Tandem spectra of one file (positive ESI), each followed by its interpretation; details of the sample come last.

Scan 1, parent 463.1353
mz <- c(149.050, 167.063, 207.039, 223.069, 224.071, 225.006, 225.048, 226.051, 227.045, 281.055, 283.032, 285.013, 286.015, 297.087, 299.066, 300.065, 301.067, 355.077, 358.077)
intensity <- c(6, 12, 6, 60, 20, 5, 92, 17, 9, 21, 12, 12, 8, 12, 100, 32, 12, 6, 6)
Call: Composition C23H22F3N2O3S+; not identified further. Elutes at 403 s.

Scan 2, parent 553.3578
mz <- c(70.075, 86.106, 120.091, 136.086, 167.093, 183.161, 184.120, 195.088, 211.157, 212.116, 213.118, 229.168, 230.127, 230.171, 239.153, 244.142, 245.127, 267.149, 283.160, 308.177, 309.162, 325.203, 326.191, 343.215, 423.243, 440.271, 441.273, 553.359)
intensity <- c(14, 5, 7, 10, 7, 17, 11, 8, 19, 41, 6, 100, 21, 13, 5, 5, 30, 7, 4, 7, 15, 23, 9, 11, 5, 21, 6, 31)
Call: Ion C24H45N10O5+; neutral C24H44N10O5, RDBE 8; structure open. Elutes at 191 s.

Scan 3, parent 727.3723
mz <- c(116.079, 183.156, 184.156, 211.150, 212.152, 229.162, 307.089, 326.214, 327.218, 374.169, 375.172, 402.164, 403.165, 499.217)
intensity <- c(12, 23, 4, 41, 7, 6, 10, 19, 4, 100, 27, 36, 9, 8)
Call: Main product ions: 229.162 C13H22FO2+, 183.156 C12H20F+. Ion C39H48FN8O5+; neutral C39H47FN8O5, RDBE 20; structure open. Elutes at 297 s.

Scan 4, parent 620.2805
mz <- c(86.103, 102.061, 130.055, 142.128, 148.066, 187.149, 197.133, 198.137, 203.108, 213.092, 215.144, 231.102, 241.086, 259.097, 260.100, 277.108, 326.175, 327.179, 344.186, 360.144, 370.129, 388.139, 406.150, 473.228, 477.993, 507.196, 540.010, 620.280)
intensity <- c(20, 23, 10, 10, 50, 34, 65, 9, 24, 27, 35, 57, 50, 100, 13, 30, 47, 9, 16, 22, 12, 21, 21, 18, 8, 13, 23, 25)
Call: Fragment formulas: 241.086 C15H13O3+, 231.102 C14H15O3+, 197.133 C15H17+. Ion C25H42N5O13+, likely [M+H]+ of C25H41N5O13; structure open. Class: Polypeptides. Elutes at 68 s.

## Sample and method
Sample origin: Staphylococcus aureus
Acquired on: maXis
Preparation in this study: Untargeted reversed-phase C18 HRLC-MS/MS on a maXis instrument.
This injection: method: RP-C18 untargeted LC-MS/MS, maXis; medium: RPMI
Study: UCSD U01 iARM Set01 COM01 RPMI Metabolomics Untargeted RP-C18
